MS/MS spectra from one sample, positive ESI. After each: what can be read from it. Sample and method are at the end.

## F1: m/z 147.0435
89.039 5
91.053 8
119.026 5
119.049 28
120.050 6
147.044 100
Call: The ion is C9H7O2+. Retention time: 1.4 min.
Peak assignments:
- 89.039 = C7H5+
- 91.053 = C7H7+
- 119.049 = C8H7O+
- 147.044 = precursor

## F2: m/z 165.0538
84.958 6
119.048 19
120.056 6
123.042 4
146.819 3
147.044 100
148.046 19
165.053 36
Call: The ion is C9H9O3+. Likely class: Cinnamic acids and derivatives. Retention time: 1.5 min.
Peak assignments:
- 119.048 = C8H7O+
- 123.042 = C7H7O2+
- 147.044 = C9H7O2+
- 165.053 = precursor

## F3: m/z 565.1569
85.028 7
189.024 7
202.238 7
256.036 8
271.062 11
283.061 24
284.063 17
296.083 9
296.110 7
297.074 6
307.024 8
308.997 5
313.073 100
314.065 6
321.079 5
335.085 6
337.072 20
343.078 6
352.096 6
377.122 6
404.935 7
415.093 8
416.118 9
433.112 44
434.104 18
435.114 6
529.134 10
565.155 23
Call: C26H29O14+; most likely C26H28O14 as [M+H]+. No structure assigned. Retention time: 1.8 min.
Candidates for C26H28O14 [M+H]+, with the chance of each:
- O=c1cc(-c2ccc(O)cc2)oc2c(C3OC(CO)C(O)C(O)C3OC3OC(CO)C(O)C3O)c(O)cc(O)c12: 9%
- O=c1cc(-c2ccc(O)cc2)oc2c(C3OC(CO)C(O)C(O)C3OC3OCC(O)C(O)C3O)c(O)cc(O)c12: 3%
- other: 88%
Peak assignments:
- 85.028 = C4H5O2+
- 189.024 = C3H9O9+
- 283.061 = C16H11O5+
- 297.074 = C17H13O5+
- 313.073 = C10H17O11+
- 321.079 = C12H17O10+
- 337.072 = C19H13O6+
- 343.078 = C18H15O7+
- 377.122 = C19H21O8+
- 433.112 = C21H21O10+
- 529.134 = C26H25O12+
- 565.155 = precursor

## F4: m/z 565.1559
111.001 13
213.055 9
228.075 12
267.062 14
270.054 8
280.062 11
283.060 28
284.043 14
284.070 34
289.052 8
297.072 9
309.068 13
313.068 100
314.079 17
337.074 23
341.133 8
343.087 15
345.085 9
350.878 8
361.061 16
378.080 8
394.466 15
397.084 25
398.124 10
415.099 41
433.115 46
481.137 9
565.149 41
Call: C26H29O14+; most likely C26H28O14 as [M+H]+. No structure assigned. Retention time: 1.8 min.
Peak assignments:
- 213.055 = C13H9O3+
- 267.062 = C16H11O4+
- 283.060 = C16H11O5+
- 289.052 = C11H13O9+
- 297.072 = C17H13O5+
- 313.068 = C17H13O6+
- 337.074 = C12H17O11+
- 343.087 = C11H19O12+
- 361.061 = C10H17O14+
- 415.099 = C21H19O9+
- 433.115 = C21H21O10+
- 565.149 = precursor

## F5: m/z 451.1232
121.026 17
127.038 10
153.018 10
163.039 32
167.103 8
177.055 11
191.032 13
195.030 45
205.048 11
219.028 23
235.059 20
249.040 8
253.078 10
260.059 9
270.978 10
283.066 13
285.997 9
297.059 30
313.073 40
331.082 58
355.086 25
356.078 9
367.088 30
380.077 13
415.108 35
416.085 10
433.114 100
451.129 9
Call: C21H23O11+; most likely C21H22O11 as [M+H]+. No structure assigned. Retention time: 1.8 min.
Candidates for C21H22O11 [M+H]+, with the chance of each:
- 6C-glucosyl-2-hydroxynaringenin, O=C(CC(=O)c1c(O)cc(O)c(C2OC(CO)C(O)C(O)C2O)c1O)c1ccc(O)cc1: 41%
- O=C1CC(O)(c2ccc(O)cc2)Oc2c1c(O)cc(O)c2C1OC(CO)C(O)C(O)C1O: 8%
- other: 51%
Peak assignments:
- 127.038 = C6H7O3+
- 153.018 = C7H5O4+
- 163.039 = C9H7O3+
- 177.055 = C10H9O3+
- 191.032 = C10H7O4+
- 195.030 = C9H7O5+
- 205.048 = C11H9O4+
- 219.028 = C11H7O5+
- 235.059 = C12H11O5+
- 249.040 = C12H9O6+
- 283.066 = C9H15O10+
- 297.059 = C13H13O8+
- 313.073 = C10H17O11+
- 331.082 = C17H15O7+
- 433.114 = C21H21O10+

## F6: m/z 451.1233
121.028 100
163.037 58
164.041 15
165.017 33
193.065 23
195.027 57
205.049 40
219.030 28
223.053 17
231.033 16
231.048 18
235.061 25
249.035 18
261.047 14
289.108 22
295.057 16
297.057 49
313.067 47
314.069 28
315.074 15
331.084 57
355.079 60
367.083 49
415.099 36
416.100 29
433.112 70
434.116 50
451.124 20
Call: C21H23O11+; most likely C21H22O11 as [M+H]+. No structure assigned. Retention time: 1.9 min.
Candidates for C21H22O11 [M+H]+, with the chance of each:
- 6C-glucosyl-2-hydroxynaringenin, O=C(CC(=O)c1c(O)cc(O)c(C2OC(CO)C(O)C(O)C2O)c1O)c1ccc(O)cc1: 45%
- O=C1CC(O)(c2ccc(O)cc2)Oc2c1c(O)cc(O)c2C1OC(CO)C(O)C(O)C1O: 13%
- other: 42%
Peak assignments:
- 121.028 = C7H5O2+
- 165.017 = C8H5O4+
- 193.065 = C14H9O+
- 195.027 = C9H7O5+
- 205.049 = C11H9O4+
- 231.033 = C5H11O10+
- 231.048 = C9H11O7+
- 235.061 = C12H11O5+
- 261.047 = C6H13O11+
- 289.108 = C16H17O5+
- 297.057 = C13H13O8+
- 313.067 = C17H13O6+
- 355.079 = C19H15O7+
- 367.083 = C20H15O7+
- 415.099 = C21H19O9+
- 433.112 = C21H21O10+
- 451.124 = precursor

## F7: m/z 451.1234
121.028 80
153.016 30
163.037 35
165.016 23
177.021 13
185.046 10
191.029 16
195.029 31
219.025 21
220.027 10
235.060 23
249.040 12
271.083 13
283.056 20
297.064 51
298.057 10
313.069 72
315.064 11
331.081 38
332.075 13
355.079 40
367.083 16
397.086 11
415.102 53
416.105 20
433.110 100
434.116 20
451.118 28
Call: C21H23O11+; most likely C21H22O11 as [M+H]+. No structure assigned. Retention time: 1.9 min.
Candidates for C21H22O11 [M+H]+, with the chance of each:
- 6C-glucosyl-2-hydroxynaringenin, O=C(CC(=O)c1c(O)cc(O)c(C2OC(CO)C(O)C(O)C2O)c1O)c1ccc(O)cc1: 41%
- O=C1CC(O)(c2ccc(O)cc2)Oc2c1c(O)cc(O)c2C1OC(CO)C(O)C(O)C1O: 8%
- other: 51%
Peak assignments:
- 121.028 = C7H5O2+
- 163.037 = C9H7O3+
- 195.029 = C9H7O5+
- 235.060 = C12H11O5+
- 249.040 = C12H9O6+
- 313.069 = C17H13O6+
- 315.064 = C20H11O4+
- 331.081 = C17H15O7+
- 355.079 = C19H15O7+
- 367.083 = C20H15O7+
- 415.102 = C21H19O9+
- 433.110 = C21H21O10+
- 451.118 = precursor

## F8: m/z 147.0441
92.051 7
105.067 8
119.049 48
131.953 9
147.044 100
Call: The ion is C9H7O2+. Retention time: 2.2 min.
Peak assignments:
- 119.049 = C8H7O+
- 147.044 = precursor

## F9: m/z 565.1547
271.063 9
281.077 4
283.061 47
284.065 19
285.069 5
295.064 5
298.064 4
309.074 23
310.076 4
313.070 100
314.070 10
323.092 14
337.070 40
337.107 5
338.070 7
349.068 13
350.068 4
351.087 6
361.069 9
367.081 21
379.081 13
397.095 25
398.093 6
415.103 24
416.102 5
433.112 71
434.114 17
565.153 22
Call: C26H29O14+; most likely C26H28O14 as [M+H]+. No structure assigned. Retention time: 2.3 min.
Candidates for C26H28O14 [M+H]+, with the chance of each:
- O=c1cc(-c2ccc(O)cc2)oc2c(C3OC(CO)C(O)C(O)C3OC3OCC(O)C(O)C3O)c(O)cc(O)c12: 33%
- Isovitexin 2''-O-arabinoside, O=c1cc(-c2ccc(O)cc2)oc2cc(O)c(C3OC(CO)C(O)C(O)C3OC3OCC(O)C(O)C3O)c(O)c12: 13%
- other: 54%
Peak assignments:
- 271.063 = C8H15O10+
- 283.061 = C16H11O5+
- 295.064 = C10H15O10+
- 309.074 = C18H13O5+
- 313.070 = C17H13O6+
- 323.092 = C19H15O5+
- 337.070 = C19H13O6+
- 337.107 = C20H17O5+
- 351.087 = C20H15O6+
- 367.081 = C20H15O7+
- 397.095 = C14H21O13+
- 415.103 = C21H19O9+
- 433.112 = C21H21O10+
- 565.153 = precursor

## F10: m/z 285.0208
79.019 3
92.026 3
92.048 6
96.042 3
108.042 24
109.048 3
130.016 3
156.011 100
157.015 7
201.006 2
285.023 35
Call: [M+H]+ of Sulfachloropyridazine (C10H9ClN4O2S); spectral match. Nc1ccc(S(=O)(=O)Nc2ccc(Cl)nn2)cc1 Could also be Sulfaclozine (Nc1ccc(S(=O)(=O)Nc2cncc(Cl)n2)cc1). Class: Benzenoids > Benzene and substituted derivatives. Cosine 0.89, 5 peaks. Retention time: 2.3 min.
Peak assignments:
- 92.048 = C6H6N+
- 130.016 = C4H5ClN3+
- 156.011 = C6H6NO2S+
- 285.023 = precursor

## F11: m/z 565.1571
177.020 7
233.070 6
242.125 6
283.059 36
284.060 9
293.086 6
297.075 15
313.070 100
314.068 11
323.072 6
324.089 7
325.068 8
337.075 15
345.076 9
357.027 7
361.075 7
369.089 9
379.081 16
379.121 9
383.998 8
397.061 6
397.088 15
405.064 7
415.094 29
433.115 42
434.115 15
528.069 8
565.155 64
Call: The ion is C26H29O14+. Retention time: 2.3 min.
Candidates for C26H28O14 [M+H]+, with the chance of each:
- O=c1cc(-c2ccc(O)cc2)oc2c(C3OC(CO)C(O)C(O)C3OC3OC(CO)C(O)C3O)c(O)cc(O)c12: 14%
- 8-C-Glucopyranosylgenistein 6''-O-apioside, O=c1c(-c2ccc(O)cc2)coc2c(C3OC(COC4OCC(O)(CO)C4O)C(O)C(O)C3O)c(O)cc(O)c12: 3%
- other: 83%
Peak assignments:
- 283.059 = C16H11O5+
- 293.086 = C11H17O9+
- 297.075 = C17H13O5+
- 313.070 = C17H13O6+
- 325.068 = C18H13O6+
- 337.075 = C12H17O11+
- 357.027 = C10H13O14+
- 361.075 = C14H17O11+
- 379.121 = C15H23O11+
- 397.061 = C13H17O14+
- 397.088 = C21H17O8+
- 405.064 = C15H17O13+
- 433.115 = C21H21O10+
- 565.155 = precursor

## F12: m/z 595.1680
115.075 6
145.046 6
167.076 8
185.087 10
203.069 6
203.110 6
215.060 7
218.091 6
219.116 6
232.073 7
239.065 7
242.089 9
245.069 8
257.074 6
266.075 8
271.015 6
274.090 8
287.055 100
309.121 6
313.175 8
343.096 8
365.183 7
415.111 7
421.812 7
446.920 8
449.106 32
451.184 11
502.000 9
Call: The ion is C27H31O15+. Likely class: Flavonoids. Retention time: 2.4 min.
Peak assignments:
- 115.075 = C6H11O2+
- 203.069 = C12H11O3+
- 219.116 = C17H15+
- 287.055 = C15H11O6+
- 449.106 = C21H21O11+

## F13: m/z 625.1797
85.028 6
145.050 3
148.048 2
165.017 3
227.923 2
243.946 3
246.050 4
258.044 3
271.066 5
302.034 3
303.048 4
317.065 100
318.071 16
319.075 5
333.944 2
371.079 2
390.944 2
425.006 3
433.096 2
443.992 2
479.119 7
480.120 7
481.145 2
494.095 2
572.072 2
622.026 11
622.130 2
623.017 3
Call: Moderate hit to isorhamnetin-3-O-rutinoside, c1cc(O)c(OC)cc1-c1oc2cc(O)cc(O)c2c(=O)c1OC1OC(COC2OC(C)C(O)C(O)C2O)C(O)C(O)C1O; C28H32O16 as [M+H]+. The formula is firmer than the structure. Ambiguous: Isorhamnetin 3-O-neohesperidoside (COc1cc(-c2oc3cc(O)cc(O)c3c(=O)c2OC2OC(CO)C(O)C(O)C2OC2OC(C)C(O)C(O)C2O)ccc1O) fits too. Class: Phenylpropanoids and polyketides / Flavonoids. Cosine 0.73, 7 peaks. Retention time: 2.7 min.
Peak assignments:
- 85.028 = C4H5O2+
- 145.050 = C6H9O4+
- 317.065 = C16H13O7+
- 479.119 = C22H23O12+

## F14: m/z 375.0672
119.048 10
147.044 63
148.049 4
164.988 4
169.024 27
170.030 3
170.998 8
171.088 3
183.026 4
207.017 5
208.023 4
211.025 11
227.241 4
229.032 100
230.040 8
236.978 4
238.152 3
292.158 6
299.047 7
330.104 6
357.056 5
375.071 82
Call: C16H16NaO9+; most likely C16H16O9 as [M+Na]+. No structure assigned. Retention time: 2.9 min.
Candidates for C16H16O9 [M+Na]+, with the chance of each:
- COC(=O)C(CC(=O)O)C(OC(=O)C=Cc1ccc(O)cc1)C(=O)O (in silico): 10%
- COC(=O)CC(C(=O)O)C(OC(=O)C=Cc1ccc(O)cc1)C(=O)O: 9%
- other: 81%
Peak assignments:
- 119.048 = C8H7O+
- 147.044 = C9H7O2+
- 183.026 = C6H8NaO5+
- 211.025 = C9H7O6+
- 357.056 = C16H14NaO8+
- 375.071 = precursor

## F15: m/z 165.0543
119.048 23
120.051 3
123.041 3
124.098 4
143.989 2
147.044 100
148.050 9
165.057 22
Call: [M+H]+ of p-coumaric acid (C9H8O3); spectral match. c1(O)ccc(C=CC(=O)O)cc1. Compound class: Cinnamic acids and derivatives. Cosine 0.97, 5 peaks. Retention time: 2.9 min.
Peak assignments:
- 119.048 = C8H7O+
- 147.044 = C9H7O2+ coumaroyl acylium

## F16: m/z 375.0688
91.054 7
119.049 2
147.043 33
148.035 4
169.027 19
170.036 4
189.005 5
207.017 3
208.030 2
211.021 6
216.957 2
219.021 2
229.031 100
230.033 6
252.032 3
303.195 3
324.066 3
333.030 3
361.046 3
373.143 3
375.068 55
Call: C16H16NaO9+; most likely C16H16O9 as [M+Na]+. No structure assigned. Retention time: 2.9 min.
Candidates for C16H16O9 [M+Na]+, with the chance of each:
- COC(=O)C(CC(=O)O)C(OC(=O)C=Cc1ccc(O)cc1)C(=O)O (in silico): 10%
- COC(=O)CC(C(=O)O)C(OC(=O)C=Cc1ccc(O)cc1)C(=O)O: 9%
- other: 81%
Peak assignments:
- 91.054 = C7H7+
- 147.043 = C9H7O2+
- 211.021 = C7H8NaO6+
- 229.031 = C7H10NaO7+
- 375.068 = precursor

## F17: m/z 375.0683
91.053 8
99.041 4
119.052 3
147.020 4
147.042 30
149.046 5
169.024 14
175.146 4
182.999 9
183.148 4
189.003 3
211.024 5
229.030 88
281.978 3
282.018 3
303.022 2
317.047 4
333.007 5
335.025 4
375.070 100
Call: C16H16NaO9+; most likely C16H16O9 as [M+Na]+. No structure assigned. Retention time: 3.0 min.
Candidates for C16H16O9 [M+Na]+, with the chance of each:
- COC(=O)C(CC(=O)O)C(OC(=O)C=Cc1ccc(O)cc1)C(=O)O (in silico): 10%
- COC(=O)CC(C(=O)O)C(OC(=O)C=Cc1ccc(O)cc1)C(=O)O: 9%
- other: 81%
Peak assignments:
- 99.041 = C3H8NaO2+
- 147.042 = C7H8NaO2+
- 169.024 = C9H6NaO2+
- 211.024 = C9H7O6+
- 229.030 = C7H10NaO7+
- 375.070 = precursor

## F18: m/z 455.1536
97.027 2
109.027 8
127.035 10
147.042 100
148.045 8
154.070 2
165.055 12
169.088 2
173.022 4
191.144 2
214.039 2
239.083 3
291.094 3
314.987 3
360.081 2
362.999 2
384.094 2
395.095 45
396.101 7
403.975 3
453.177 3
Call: C21H27O11+; most likely C21H26O11 as [M+H]+. No structure assigned. Likely class: Cinnamic acids and derivatives. Retention time: 3.1 min.
Peak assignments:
- 109.027 = C6H5O2+
- 147.042 = C9H7O2+
- 165.055 = C9H9O3+
- 395.095 = C18H19O10+

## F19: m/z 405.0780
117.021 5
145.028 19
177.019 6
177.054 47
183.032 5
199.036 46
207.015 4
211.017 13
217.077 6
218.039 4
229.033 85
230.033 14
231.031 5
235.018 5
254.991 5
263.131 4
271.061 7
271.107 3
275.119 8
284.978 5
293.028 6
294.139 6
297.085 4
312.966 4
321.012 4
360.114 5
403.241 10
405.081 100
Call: C17H18NaO10+; most likely C17H18O10 as [M+Na]+. No structure assigned. Retention time: 3.1 min.
Candidates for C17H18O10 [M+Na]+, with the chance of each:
- COC(=O)C(O)C1OC(=O)C(O)C1OC(=O)C=Cc1ccc(O)c(OC)c1: 21%
- COC(=O)C(CC(=O)O)C(OC(=O)C=Cc1ccc(O)c(OC)c1)C(=O)O (in silico): 9%
- COC(=O)C(OC(=O)C=Cc1ccc(O)c(OC)c1)C(CC(=O)O)C(=O)O (in silico): 3%
- other: 67%
Peak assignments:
- 145.028 = C9H5O2+
- 177.054 = C10H9O3+
- 199.036 = C10H8NaO3+
- 207.015 = C6H7O8+
- 271.061 = C15H11O5+
- 405.081 = precursor

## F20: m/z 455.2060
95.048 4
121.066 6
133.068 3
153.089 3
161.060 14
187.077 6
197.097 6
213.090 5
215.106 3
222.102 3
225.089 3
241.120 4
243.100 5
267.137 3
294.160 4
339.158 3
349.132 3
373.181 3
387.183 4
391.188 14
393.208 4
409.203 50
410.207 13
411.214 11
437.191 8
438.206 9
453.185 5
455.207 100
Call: Ion formula probably C26H31O7+. Retention time: 3.8 min.
Peak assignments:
- 95.048 = C6H7O+
- 121.066 = C8H9O+
- 161.060 = C10H9O2+
- 197.097 = C14H13O+
- 213.090 = C14H13O2+
- 215.106 = C14H15O2+
- 225.089 = C15H13O2+
- 241.120 = C16H17O2+
- 243.100 = C15H15O3+
- 267.137 = C18H19O2+
- 339.158 = C21H23O4+
- 373.181 = C25H25O3+
- 391.188 = C25H27O4+
- 393.208 = C25H29O4+
- 409.203 = C25H29O5+
- 411.214 = C25H31O5+
- 437.191 = C26H29O6+
- 455.207 = precursor

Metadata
Sample origin: Citrus medica
MS platform: maXis 4G
Study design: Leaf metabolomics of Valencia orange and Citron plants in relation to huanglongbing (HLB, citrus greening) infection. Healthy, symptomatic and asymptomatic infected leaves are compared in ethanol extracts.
Extract: ethanol
Strain: Citron
Material: leaf
Data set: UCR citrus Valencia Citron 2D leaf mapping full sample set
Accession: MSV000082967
